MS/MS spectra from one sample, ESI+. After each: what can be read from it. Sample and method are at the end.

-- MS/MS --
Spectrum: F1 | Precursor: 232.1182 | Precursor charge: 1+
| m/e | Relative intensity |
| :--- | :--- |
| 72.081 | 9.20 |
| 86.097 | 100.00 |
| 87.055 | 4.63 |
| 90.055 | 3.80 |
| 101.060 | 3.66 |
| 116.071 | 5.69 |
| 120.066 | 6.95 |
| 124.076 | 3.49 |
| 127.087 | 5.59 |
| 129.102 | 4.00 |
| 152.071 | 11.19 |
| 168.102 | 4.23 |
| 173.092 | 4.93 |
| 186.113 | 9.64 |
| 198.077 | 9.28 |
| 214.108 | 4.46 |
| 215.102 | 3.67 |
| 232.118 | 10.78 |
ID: Level 3: related to the [M+H]+ ion of gamma-Glutamyl-2-aminobutyric acid, CCC(NC(=O)CCC(N)C(=O)O)C(=O)O, with +CH -N (-0.9952 Da). 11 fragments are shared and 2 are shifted. Likely C10H17NO5, observed as [M+H]+. The scaffold is a hypothesis. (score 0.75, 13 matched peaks). tR 20 s.
Annotated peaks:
72.081 C4H10N+
86.097 C5H12N+
101.060 C5H9O2+
116.071 C5H10NO2+
120.066 C4H10NO3+
186.113 C9H16NO3+ (CH2O2 lost)
232.118 C10H18NO5+ (precursor)

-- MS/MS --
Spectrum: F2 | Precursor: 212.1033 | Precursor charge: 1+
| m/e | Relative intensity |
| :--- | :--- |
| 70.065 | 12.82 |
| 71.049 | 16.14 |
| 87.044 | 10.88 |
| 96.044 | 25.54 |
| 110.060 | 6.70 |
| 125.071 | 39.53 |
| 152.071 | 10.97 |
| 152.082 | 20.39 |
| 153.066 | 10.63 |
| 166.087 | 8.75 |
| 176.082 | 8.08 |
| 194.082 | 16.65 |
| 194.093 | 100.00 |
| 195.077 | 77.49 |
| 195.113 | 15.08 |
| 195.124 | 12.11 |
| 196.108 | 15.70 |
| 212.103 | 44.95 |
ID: Ion formula C9H14N3O3+; adduct and structure open. Estimated probability 1.00. tR 26 s.
Annotated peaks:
70.065 C4H8N+
71.049 C4H7O+
87.044 C4H7O2+
96.044 C5H6NO+
110.060 C6H8NO+
125.071 C6H9N2O+ (C3H5NO2 lost)
152.071 C8H10NO2+ (CH4N2O lost)
152.082 C7H10N3O+ (C2H4O2 lost)
153.066 C7H9N2O2+ (C2H5NO lost)
176.082 C9H10N3O+ (2 H2O lost)
194.093 C9H12N3O2+ (H2O lost)
195.077 C9H11N2O3+ (NH3 lost)
212.103 C9H14N3O3+ (precursor)

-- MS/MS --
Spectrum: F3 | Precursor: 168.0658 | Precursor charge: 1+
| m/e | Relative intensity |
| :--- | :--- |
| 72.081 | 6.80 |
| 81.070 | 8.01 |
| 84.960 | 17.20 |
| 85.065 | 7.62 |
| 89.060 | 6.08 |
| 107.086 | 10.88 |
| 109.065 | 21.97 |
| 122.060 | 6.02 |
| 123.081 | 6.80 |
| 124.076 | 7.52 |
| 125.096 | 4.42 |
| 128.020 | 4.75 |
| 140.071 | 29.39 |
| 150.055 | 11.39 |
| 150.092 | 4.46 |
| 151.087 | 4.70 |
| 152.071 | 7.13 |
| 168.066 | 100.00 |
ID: C8H10NO3+; most likely C8H9NO3 as [M+H]+. No structure assigned. Estimated probability 0.91. tR 29 s.
Annotated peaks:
81.070 C6H9+ (C2HNO3 lost)
85.065 C5H9O+ (C3HNO2 lost)
109.065 C7H9O+ (CHNO2 lost)
122.060 C7H8NO+ (CH2O2 lost)
124.076 C7H10NO+ (CO2 lost)
140.071 C7H10NO2+ (CO lost)
150.055 C8H8NO2+ (H2O lost)
168.066 C8H10NO3+ (precursor)

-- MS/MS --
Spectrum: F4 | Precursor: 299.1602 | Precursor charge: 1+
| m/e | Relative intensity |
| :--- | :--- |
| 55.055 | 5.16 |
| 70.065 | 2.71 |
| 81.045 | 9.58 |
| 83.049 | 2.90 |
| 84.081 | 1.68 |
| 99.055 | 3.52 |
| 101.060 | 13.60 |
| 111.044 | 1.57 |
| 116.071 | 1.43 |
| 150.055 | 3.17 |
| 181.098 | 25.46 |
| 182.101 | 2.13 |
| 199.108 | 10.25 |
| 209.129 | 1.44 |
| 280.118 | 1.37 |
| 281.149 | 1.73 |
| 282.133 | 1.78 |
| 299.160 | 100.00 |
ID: Best ion formula, uncertain: C14H23N2O5+. Another ion of the same compound would help confirm this. Estimated probability 0.82. tR 31 s.
Annotated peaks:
55.055 C4H7+
70.065 C4H8N+
81.045 C4H5N2+
84.081 C5H10N+
99.055 C4H7N2O+
101.060 C5H9O2+
111.044 C6H7O2+
116.071 C5H10NO2+
150.055 C8H8NO2+
181.098 C9H13N2O2+
199.108 C9H15N2O3+
209.129 C11H17N2O2+ (C3H6O3 lost)
282.133 C14H20NO5+ (NH3 lost)
299.160 C14H23N2O5+ (precursor)

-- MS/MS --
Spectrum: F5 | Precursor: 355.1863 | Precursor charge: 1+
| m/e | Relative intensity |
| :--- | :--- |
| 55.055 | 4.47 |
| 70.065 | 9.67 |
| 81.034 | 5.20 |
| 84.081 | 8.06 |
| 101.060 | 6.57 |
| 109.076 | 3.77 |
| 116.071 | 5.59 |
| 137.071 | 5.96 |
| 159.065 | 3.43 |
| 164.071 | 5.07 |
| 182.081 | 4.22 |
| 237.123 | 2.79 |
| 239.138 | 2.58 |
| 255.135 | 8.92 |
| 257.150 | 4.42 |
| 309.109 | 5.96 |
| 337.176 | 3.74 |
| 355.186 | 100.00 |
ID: Best ion formula, uncertain: C17H27N2O6+. Estimated probability 0.84. tR 40 s.
Annotated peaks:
55.055 C4H7+
70.065 C4H8N+
81.034 C5H5O+
84.081 C5H10N+
101.060 C5H9O2+
109.076 C6H9N2+
116.071 C5H10NO2+
137.071 C7H9N2O+
159.065 C7H11O4+
164.071 C9H10NO2+
182.081 C9H12NO3+
237.123 C12H17N2O3+
255.135 C12H19N2O4+
257.150 C12H21N2O4+ (C5H6O2 lost)
337.176 C17H25N2O5+ (H2O lost)
355.186 C17H27N2O6+ (precursor)

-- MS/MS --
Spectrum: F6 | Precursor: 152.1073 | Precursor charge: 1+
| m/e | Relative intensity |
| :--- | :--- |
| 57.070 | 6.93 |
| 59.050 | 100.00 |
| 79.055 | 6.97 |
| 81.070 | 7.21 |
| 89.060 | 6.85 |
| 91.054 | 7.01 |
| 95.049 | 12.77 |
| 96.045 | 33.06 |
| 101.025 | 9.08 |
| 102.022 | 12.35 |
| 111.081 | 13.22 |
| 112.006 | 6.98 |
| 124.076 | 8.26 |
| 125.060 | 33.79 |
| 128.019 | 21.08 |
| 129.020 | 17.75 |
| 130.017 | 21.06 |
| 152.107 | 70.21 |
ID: Ion formula C9H14NO+; adduct and structure open. Estimated probability 0.93. tR 44 s.
Annotated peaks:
57.070 C4H9+ (C5H5NO lost)
59.050 C3H7O+ (C6H7N lost)
79.055 C6H7+ (C3H7NO lost)
81.070 C6H9+ (C3H5NO lost)
91.054 C7H7+ (C2H7NO lost)
95.049 C6H7O+ (C3H7N lost)
96.045 C5H6NO+ (C4H8 lost)
111.081 C7H11O+ (C2H3N lost)
124.076 C7H10NO+ (C2H4 lost)
152.107 C9H14NO+ (precursor)

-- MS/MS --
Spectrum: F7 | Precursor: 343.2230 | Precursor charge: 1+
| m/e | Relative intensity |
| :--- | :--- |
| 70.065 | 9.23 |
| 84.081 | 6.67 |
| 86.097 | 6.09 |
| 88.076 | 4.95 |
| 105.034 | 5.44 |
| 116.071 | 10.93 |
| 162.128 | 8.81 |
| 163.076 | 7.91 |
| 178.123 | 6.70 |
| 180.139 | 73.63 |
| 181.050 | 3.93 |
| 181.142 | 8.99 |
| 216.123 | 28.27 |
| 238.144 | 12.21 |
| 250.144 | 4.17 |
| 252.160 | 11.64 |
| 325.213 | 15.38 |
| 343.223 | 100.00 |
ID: C17H31N2O5+; most likely C17H30N2O5 as [M+H]+. No structure assigned. Estimated probability 0.96. tR 45 s.
Annotated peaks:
70.065 C4H8N+
84.081 C5H10N+
86.097 C5H12N+
88.076 C4H10NO+
105.034 C7H5O+
116.071 C5H10NO2+
162.128 C11H16N+
163.076 C10H11O2+
178.123 C11H16NO+
180.139 C11H18NO+
181.050 C9H9O4+
216.123 C10H18NO4+
238.144 C13H20NO3+
250.144 C14H20NO3+ (C3H11NO2 lost)
252.160 C14H22NO3+ (C3H9NO2 lost)
325.213 C17H29N2O4+ (H2O lost)
343.223 C17H31N2O5+ (precursor)

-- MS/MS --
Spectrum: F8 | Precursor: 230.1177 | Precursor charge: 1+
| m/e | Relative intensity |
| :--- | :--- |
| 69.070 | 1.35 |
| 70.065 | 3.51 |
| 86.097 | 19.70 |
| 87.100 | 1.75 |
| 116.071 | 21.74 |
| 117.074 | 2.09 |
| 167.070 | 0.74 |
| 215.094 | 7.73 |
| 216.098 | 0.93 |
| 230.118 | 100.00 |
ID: Ion formula C14H16NO2+; adduct and structure open. Estimated probability 0.99. tR 49 s.
Annotated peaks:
69.070 C5H9+
70.065 C4H8N+
116.071 C5H10NO2+
215.094 C13H13NO2+•
230.118 C14H16NO2+ (precursor)

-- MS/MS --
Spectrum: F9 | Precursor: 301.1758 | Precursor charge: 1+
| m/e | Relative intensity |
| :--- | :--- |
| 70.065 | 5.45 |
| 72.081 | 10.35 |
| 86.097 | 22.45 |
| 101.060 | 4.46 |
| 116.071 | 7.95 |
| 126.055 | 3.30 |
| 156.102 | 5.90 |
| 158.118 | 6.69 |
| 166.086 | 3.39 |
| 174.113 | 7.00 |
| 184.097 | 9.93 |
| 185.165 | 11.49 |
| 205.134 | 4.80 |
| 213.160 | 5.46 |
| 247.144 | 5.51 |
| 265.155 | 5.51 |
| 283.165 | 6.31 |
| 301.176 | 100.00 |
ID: Best ion formula, uncertain: C14H25N2O5+. Estimated probability 0.76. tR 50 s.
Annotated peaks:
70.065 C4H8N+
72.081 C4H10N+
86.097 C5H12N+
101.060 C5H9O2+
116.071 C5H10NO2+
126.055 C6H8NO2+
156.102 C8H14NO2+
158.118 C8H16NO2+
166.086 C9H12NO2+
174.113 C8H16NO3+
184.097 C9H14NO3+
185.165 C10H21N2O+
205.134 C12H17N2O+ (C2H8O4 lost)
213.160 C11H21N2O2+ (C3H4O3 lost)
247.144 C14H19N2O2+ (3 H2O lost)
265.155 C14H21N2O3+ (2 H2O lost)
283.165 C14H23N2O4+ (H2O lost)
301.176 C14H25N2O5+ (precursor)

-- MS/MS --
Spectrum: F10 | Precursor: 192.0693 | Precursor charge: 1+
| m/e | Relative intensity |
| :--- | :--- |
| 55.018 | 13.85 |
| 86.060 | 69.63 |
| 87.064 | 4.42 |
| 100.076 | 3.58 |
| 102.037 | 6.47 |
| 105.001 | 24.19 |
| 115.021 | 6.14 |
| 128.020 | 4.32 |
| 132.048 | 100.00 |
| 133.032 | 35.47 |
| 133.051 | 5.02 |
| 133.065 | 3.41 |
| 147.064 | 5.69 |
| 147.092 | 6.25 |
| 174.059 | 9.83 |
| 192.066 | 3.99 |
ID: Ion formula C7H14NO3S+; adduct and structure open. Estimated probability 0.99. tR 51 s.
Annotated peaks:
55.018 C3H3O+
86.060 C4H8NO+
102.037 C4H8NS+ (C3H6O3 lost)
105.001 C3H5O2S+ (C4H9NO lost)
115.021 C5H7OS+ (C2H7NO2 lost)
132.048 C5H10NOS+ (C2H4O2 lost)
133.032 C5H9O2S+ (C2H5NO lost)
174.059 C7H12NO2S+ (H2O lost)

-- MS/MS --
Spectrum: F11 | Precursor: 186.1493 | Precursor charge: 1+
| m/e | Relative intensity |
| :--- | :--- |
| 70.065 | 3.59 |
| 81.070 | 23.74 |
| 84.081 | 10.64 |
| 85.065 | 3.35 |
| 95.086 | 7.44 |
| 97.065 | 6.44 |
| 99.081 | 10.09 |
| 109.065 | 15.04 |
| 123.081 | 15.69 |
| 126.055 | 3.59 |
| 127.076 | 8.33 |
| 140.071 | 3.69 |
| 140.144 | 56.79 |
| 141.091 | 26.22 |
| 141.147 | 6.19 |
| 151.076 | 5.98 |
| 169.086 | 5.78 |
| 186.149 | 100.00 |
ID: C10H20NO2+; most likely C10H19NO2 as [M+H]+. No structure assigned. Estimated probability 0.96. tR 53 s.
Annotated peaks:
70.065 C4H8N+
81.070 C6H9+
84.081 C5H10N+
85.065 C5H9O+
95.086 C7H11+ (C3H9NO2 lost)
97.065 C6H9O+ (C4H11NO lost)
99.081 C6H11O+ (C4H9NO lost)
109.065 C7H9O+ (C3H11NO lost)
123.081 C8H11O+ (C2H9NO lost)
127.076 C7H11O2+ (C3H9N lost)
140.144 C9H18N+ (CH2O2 lost)
141.091 C8H13O2+ (C2H7N lost)
186.149 C10H20NO2+ (precursor)

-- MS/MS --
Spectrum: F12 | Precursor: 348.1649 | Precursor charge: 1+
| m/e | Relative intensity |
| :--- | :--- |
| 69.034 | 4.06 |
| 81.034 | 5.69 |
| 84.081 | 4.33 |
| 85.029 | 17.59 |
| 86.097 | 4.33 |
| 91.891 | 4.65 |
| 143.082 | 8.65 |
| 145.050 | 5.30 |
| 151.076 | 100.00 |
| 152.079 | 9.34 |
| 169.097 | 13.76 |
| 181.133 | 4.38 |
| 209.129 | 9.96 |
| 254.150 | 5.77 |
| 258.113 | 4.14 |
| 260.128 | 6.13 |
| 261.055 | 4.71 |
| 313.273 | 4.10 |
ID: C15H26NO8+; most likely C15H22O8 as [M+NH4]+. No structure assigned. Estimated probability 0.91. tR 67 s.
Annotated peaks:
69.034 C4H5O+
81.034 C5H5O+
85.029 C4H5O2+
145.050 C6H9O4+
151.076 C9H11O2+
258.113 C15H16NO3+ (H10O5 lost)

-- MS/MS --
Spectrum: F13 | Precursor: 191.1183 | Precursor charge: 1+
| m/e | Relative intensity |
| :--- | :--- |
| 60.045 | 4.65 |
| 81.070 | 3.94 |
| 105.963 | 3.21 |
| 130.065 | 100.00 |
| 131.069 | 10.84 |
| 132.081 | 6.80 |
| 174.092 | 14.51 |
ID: Ion formula C11H15N2O+; adduct and structure open. Likely class: Indoles and derivatives. Estimated probability 0.99. tR 87 s.
Annotated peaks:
60.045 C2H6NO+
130.065 C9H8N+ (C2H7NO lost)
132.081 C9H10N+ (C2H5NO lost)
174.092 C11H12NO+ (NH3 lost)

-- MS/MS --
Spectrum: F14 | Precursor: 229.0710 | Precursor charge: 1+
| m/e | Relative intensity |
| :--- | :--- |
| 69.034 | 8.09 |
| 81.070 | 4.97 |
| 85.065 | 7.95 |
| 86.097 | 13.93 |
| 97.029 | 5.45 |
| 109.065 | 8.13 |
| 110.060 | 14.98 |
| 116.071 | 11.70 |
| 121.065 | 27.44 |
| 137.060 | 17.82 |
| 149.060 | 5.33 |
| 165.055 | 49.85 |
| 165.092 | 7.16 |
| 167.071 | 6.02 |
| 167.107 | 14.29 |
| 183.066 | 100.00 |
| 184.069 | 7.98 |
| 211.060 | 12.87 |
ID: C10H13O6+ fits the precursor and fragments; [M+H]+ of C10H12O6. Structure not assigned. tR 100 s.
Annotated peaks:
69.034 C4H5O+
81.070 C6H9+
85.065 C5H9O+
97.029 C5H5O2+
109.065 C7H9O+
121.065 C8H9O+
137.060 C8H9O2+ (C2H4O4 lost)
149.060 C9H9O2+ (CH4O4 lost)
165.055 C9H9O3+ (CH2O2 + H2O lost)
167.071 C9H11O3+ (CH2O3 lost)
183.066 C9H11O4+ (CH2O2 lost)
211.060 C10H11O5+ (H2O lost)

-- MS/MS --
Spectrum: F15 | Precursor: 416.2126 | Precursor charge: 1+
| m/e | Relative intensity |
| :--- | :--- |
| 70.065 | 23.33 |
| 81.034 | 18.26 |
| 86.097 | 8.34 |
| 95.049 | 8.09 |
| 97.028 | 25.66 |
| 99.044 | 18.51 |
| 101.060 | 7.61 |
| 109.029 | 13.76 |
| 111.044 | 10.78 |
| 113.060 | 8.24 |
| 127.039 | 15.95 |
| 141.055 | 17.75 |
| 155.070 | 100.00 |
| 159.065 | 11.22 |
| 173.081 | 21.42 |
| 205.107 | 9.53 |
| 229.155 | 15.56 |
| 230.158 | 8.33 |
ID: Ion formula C16H34NO11+; adduct and structure open. Likely class: Organooxygen compounds. Estimated probability 0.97. tR 117 s.
Annotated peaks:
81.034 C5H5O+
95.049 C6H7O+
97.028 C5H5O2+
99.044 C5H7O2+
101.060 C5H9O2+
109.029 C6H5O2+
111.044 C6H7O2+
113.060 C6H9O2+
127.039 C6H7O3+
141.055 C7H9O3+
155.070 C8H11O3+
159.065 C7H11O4+
173.081 C8H13O4+
205.107 C9H17O5+

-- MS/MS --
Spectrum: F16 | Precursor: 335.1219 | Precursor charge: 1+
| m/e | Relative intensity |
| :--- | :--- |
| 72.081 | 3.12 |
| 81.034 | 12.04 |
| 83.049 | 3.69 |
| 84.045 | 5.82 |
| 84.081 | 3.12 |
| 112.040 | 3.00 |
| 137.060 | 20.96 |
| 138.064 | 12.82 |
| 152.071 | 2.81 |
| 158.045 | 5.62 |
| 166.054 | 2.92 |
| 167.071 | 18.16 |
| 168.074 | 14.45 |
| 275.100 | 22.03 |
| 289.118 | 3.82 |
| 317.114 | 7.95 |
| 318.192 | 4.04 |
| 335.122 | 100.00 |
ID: Ion formula C14H20N2NaO6+; adduct and structure open. Another ion of the same compound would help confirm this. Estimated probability 0.97. tR 120 s.
Annotated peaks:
72.081 C4H10N+
81.034 C5H5O+
83.049 C5H7O+
84.045 C4H6NO+
84.081 C5H10N+
112.040 C5H6NO2+
137.060 C8H9O2+
152.071 C8H10NO2+
158.045 C6H8NO4+
166.054 C11H6N2+•
167.071 C9H11O3+
275.100 C12H16N2NaO4+ (C2H4O2 lost)
335.122 C14H20N2NaO6+ (precursor)

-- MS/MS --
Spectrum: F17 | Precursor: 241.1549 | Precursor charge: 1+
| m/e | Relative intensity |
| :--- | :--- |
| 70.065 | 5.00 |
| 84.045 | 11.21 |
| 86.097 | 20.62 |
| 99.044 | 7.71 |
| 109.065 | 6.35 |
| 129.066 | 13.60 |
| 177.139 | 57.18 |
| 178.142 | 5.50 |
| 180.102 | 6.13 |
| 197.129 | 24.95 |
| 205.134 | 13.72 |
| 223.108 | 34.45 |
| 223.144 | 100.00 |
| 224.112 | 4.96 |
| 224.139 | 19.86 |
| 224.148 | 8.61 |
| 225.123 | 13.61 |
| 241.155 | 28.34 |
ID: Ion formula C12H21N2O3+; adduct and structure open. Estimated probability 0.99. tR 123 s.
Annotated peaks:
70.065 C4H8N+
84.045 C4H6NO+
86.097 C5H12N+
99.044 C5H7O2+
109.065 C7H9O+
129.066 C5H9N2O2+
177.139 C11H17N2+ (CH2O2 + H2O lost)
180.102 C10H14NO2+ (C2H7NO lost)
197.129 C10H17N2O2+ (C2H4O lost)
205.134 C12H17N2O+ (2 H2O lost)
223.144 C12H19N2O2+ (H2O lost)
225.123 C11H17N2O3+ (CH4 lost)
241.155 C12H21N2O3+ (precursor)

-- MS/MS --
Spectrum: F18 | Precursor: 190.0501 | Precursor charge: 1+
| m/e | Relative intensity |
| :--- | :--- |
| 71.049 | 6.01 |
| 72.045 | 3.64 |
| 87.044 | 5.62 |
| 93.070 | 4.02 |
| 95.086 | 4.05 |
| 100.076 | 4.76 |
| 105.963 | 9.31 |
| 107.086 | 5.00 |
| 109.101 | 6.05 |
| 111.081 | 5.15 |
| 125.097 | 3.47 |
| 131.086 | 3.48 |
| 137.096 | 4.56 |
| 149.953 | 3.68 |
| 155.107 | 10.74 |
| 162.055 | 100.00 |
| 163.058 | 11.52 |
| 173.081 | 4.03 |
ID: C10H8NO3+; most likely C10H7NO3 as [M+H]+. No structure assigned. Estimated probability 0.93. tR 124 s.
Possible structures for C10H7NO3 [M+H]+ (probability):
Kynurenic acid, O=C(O)c1cc(=O)c2ccccc2[nH]1, p=0.25
none of these, p=0.75
Annotated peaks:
162.055 C9H8NO2+ (CO lost)

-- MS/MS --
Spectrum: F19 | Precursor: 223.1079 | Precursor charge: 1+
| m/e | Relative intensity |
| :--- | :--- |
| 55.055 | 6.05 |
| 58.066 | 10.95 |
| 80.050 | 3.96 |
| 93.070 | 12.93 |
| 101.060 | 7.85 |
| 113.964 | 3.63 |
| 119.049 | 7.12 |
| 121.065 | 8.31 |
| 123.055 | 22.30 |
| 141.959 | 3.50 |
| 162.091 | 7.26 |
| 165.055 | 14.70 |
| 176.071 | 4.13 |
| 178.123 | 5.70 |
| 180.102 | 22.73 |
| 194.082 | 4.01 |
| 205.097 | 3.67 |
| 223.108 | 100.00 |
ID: Ion formula C11H15N2O3+; adduct and structure open. Estimated probability 0.99. tR 125 s.
Annotated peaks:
55.055 C4H7+
58.066 C3H8N+
80.050 C5H6N+
93.070 C7H9+
101.060 C5H9O2+
119.049 C8H7O+
121.065 C8H9O+
123.055 C6H7N2O+
162.091 C10H12NO+ (CH3NO2 lost)
165.055 C9H9O3+ (C2H6N2 lost)
176.071 C10H10NO2+ (CH5NO lost)
180.102 C10H14NO2+ (HNCO lost)
194.082 C10H12NO3+ (CH3N lost)
205.097 C11H13N2O2+ (H2O lost)
223.108 C11H15N2O3+ (precursor)

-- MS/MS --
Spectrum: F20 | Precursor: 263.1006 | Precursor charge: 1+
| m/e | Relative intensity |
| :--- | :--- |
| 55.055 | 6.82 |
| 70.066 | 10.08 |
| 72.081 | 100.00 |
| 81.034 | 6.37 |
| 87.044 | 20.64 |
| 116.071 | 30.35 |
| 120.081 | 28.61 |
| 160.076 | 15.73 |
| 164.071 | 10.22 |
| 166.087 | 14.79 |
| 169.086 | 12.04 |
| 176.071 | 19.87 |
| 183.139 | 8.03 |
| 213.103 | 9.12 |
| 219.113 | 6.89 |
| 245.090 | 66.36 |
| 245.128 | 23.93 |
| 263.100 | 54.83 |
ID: Ion formula C11H16N2NaO4+; adduct and structure open. Another ion of the same compound would help confirm this. Estimated probability 0.91. tR 126 s.
Annotated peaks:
55.055 C4H7+
70.066 C4H8N+
72.081 C4H10N+
81.034 C5H5O+
87.044 C4H7O2+
116.071 C5H10NO2+
120.081 C8H10N+
160.076 C10H10NO+
164.071 C9H10NO2+ (C2H6NNaO2 lost)
166.087 C9H12NO2+ (C2H4NNaO2 lost)
169.086 C9H13O3+ (C2H3N2NaO lost)
176.071 C10H10NO2+ (CH6NNaO2 lost)
245.090 C11H14N2NaO3+ (H2O lost)
263.100 C11H16N2NaO4+ (precursor)

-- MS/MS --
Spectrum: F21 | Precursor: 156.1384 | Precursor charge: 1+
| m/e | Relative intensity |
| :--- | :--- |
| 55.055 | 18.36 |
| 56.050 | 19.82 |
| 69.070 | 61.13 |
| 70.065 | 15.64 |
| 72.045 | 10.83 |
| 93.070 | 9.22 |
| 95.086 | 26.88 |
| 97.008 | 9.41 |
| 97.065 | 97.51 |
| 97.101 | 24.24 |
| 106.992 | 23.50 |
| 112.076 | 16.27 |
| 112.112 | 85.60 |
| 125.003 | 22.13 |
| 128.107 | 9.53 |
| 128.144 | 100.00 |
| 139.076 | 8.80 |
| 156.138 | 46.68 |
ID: Ion formula C9H18NO+; adduct and structure open. Estimated probability 0.97. tR 128 s.
Annotated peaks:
55.055 C4H7+
56.050 C3H6N+
69.070 C5H9+ (C4H9NO lost)
70.065 C4H8N+ (C5H10O lost)
72.045 C3H6NO+ (C6H12 lost)
93.070 C7H9+ (C2H9NO lost)
95.086 C7H11+ (C2H7NO lost)
97.065 C6H9O+ (C3H9N lost)
97.101 C7H13+ (C2H5NO lost)
112.076 C6H10NO+ (C3H8 lost)
112.112 C7H14N+ (C2H4O lost)
128.107 C7H14NO+ (C2H4 lost)
128.144 C8H18N+ (CO lost)
156.138 C9H18NO+ (precursor)

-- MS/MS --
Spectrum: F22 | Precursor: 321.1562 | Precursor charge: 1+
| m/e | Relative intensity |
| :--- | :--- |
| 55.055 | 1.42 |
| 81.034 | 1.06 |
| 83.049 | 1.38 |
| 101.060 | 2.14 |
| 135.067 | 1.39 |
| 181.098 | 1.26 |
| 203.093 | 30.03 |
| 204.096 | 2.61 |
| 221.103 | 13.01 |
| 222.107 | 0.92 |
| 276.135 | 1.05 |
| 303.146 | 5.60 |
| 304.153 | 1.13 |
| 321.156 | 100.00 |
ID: Formula C15H20N4O4 ([M+H]+), rings plus double bonds: 8. No structure assigned. tR 134 s.
Annotated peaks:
55.055 C4H7+
83.049 C5H7O+
101.060 C5H9O2+
135.067 C6H7N4+
181.098 C9H13N2O2+
203.093 C10H11N4O+
221.103 C10H13N4O2+
303.146 C15H19N4O3+ (H2O lost)
321.156 C15H21N4O4+ (precursor)

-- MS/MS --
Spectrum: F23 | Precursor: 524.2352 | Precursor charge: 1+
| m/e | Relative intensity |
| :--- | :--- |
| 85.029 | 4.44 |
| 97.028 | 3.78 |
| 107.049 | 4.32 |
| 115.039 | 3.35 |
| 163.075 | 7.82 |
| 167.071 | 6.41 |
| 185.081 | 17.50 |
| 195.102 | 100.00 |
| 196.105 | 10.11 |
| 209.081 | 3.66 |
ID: C22H38NO13+; most likely C22H34O13 as [M+NH4]+. No structure assigned. Estimated probability 1.00. tR 135 s.
Annotated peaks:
85.029 C4H5O2+
107.049 C7H7O+
163.075 C10H11O2+
167.071 C9H11O3+
185.081 C9H13O4+
195.102 C11H15O3+

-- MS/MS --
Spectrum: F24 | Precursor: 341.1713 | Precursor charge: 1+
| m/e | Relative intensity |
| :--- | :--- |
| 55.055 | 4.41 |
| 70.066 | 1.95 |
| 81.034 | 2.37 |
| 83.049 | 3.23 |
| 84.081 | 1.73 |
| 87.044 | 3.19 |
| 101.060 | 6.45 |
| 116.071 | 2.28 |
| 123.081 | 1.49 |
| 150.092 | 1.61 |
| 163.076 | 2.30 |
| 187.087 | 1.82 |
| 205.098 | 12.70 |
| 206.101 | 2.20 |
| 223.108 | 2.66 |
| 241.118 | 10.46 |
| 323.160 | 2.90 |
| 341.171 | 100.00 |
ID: C16H25N2O6+; most likely C16H24N2O6 as [M+H]+. No structure assigned. Estimated probability 0.73. tR 135 s.
Annotated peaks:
55.055 C4H7+
70.066 C4H8N+
81.034 C5H5O+
83.049 C5H7O+
84.081 C5H10N+
87.044 C4H7O2+
101.060 C5H9O2+
116.071 C5H10NO2+
123.081 C8H11O+
150.092 C9H12NO+
163.076 C10H11O2+
187.087 C11H11N2O+
205.098 C11H13N2O2+
223.108 C11H15N2O3+
241.118 C11H17N2O4+
323.160 C16H23N2O5+ (H2O lost)
341.171 C16H25N2O6+ (precursor)

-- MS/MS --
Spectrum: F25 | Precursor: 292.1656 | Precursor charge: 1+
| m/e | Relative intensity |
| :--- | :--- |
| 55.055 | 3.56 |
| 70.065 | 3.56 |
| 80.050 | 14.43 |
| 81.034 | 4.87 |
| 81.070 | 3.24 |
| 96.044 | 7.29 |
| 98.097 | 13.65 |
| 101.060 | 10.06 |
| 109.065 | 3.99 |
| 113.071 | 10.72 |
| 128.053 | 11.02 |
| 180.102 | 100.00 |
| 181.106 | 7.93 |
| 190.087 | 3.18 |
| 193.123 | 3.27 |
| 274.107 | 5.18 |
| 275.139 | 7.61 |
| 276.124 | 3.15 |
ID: Best ion formula, uncertain: C15H22N3O3+. Estimated probability 0.68. tR 143 s.
Annotated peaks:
80.050 C5H6N+
81.034 C5H5O+
96.044 C5H6NO+
98.097 C6H12N+
101.060 C5H9O2+
113.071 C5H9N2O+
180.102 C10H14NO2+
275.139 C15H19N2O3+ (NH3 lost)

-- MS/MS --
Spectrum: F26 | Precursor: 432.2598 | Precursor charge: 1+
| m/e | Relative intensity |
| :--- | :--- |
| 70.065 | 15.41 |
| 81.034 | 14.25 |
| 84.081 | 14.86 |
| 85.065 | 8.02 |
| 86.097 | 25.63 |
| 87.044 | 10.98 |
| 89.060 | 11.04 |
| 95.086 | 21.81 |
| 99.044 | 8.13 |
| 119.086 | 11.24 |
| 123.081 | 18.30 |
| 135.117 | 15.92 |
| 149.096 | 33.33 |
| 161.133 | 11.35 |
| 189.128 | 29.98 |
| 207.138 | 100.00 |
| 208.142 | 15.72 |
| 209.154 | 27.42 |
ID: Ion formula C21H38NO8+; adduct and structure open. Estimated probability 0.93. tR 144 s.
Annotated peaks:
81.034 C5H5O+
85.065 C5H9O+
87.044 C4H7O2+
89.060 C4H9O2+
95.086 C7H11+
99.044 C5H7O2+
119.086 C9H11+
123.081 C8H11O+
135.117 C10H15+
149.096 C10H13O+
161.133 C12H17+
189.128 C13H17O+
207.138 C13H19O2+
209.154 C13H21O2+

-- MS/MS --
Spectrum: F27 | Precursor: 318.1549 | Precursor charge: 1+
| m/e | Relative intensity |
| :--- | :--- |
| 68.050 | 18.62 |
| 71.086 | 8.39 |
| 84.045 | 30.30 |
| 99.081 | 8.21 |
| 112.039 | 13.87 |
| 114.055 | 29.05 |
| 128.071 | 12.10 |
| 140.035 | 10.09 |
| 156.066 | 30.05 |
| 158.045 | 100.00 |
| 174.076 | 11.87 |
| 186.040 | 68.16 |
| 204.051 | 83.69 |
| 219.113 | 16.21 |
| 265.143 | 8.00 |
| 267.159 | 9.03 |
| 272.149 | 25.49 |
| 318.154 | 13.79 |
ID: C14H24NO7+; most likely C14H23NO7 as [M+H]+. No structure assigned. Likely class: Carboxylic acids and derivatives. Estimated probability 0.97. tR 145 s.
Annotated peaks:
68.050 C4H6N+
71.086 C5H11+
84.045 C4H6NO+
99.081 C6H11O+
112.039 C5H6NO2+
114.055 C5H8NO2+
128.071 C6H10NO2+
140.035 C6H6NO3+
156.066 C7H10NO3+
158.045 C6H8NO4+
174.076 C7H12NO4+
186.040 C7H8NO5+
204.051 C7H10NO6+
272.149 C13H22NO5+ (CH2O2 lost)
318.154 C14H24NO7+ (precursor)

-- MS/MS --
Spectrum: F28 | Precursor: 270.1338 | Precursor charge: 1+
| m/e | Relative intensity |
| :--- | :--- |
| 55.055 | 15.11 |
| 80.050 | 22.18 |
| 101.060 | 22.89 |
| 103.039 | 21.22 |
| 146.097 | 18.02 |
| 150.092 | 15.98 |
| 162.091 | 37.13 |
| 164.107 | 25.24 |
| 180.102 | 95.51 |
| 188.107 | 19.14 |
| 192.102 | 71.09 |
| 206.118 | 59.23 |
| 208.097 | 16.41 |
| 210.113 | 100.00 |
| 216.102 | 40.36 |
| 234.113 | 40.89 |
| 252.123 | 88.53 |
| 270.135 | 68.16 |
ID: C13H20NO5+; most likely C13H19NO5 as [M+H]+. No structure assigned. Estimated probability 0.73. tR 146 s.
Annotated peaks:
55.055 C4H7+
80.050 C5H6N+
101.060 C5H9O2+
103.039 C4H7O3+
146.097 C10H12N+
150.092 C9H12NO+
162.091 C10H12NO+
164.107 C10H14NO+
180.102 C10H14NO2+ (C3H6O3 lost)
188.107 C12H14NO+ (CH6O4 lost)
192.102 C11H14NO2+ (C2H6O3 lost)
206.118 C12H16NO2+ (CH2O2 + H2O lost)
208.097 C11H14NO3+ (C2H6O2 lost)
210.113 C11H16NO3+ (C2H4O2 lost)
216.102 C13H14NO2+ (3 H2O lost)
234.113 C13H16NO3+ (2 H2O lost)
252.123 C13H18NO4+ (H2O lost)
270.135 C13H20NO5+ (precursor)

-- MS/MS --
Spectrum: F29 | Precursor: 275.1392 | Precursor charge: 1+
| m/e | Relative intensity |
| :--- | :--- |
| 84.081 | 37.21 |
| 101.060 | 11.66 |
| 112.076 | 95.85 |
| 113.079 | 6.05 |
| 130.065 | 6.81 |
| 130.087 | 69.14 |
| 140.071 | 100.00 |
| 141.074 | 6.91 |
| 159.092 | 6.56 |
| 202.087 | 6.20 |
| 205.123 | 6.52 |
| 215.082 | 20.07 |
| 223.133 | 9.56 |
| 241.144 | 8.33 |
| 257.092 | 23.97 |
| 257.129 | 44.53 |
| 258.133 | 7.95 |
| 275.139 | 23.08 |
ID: C15H19N2O3+; most likely C15H18N2O3 as [M+H]+. No structure assigned. Estimated probability 0.93. tR 149 s.
Possible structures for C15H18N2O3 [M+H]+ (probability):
O=C(O)CCCCNCC(=O)c1c[nH]c2ccccc12 (in silico), p=0.10
none of these, p=0.90
Annotated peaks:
84.081 C5H10N+
101.060 C5H9O2+
112.076 C6H10NO+
130.065 C9H8N+
130.087 C6H12NO2+
140.071 C7H10NO2+
159.092 C10H11N2+
202.087 C12H12NO2+ (C3H7NO lost)
205.123 C13H17O2+ (C2H2N2O lost)
215.082 C12H11N2O2+ (C3H8O lost)
257.129 C15H17N2O2+ (H2O lost)
275.139 C15H19N2O3+ (precursor)

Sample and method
Species: Homo sapiens
Mass spectrometer: Q Exactive
Study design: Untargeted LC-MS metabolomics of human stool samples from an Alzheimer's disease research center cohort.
This injection: material: stool
Project: U19 Stanford ADRC Samples
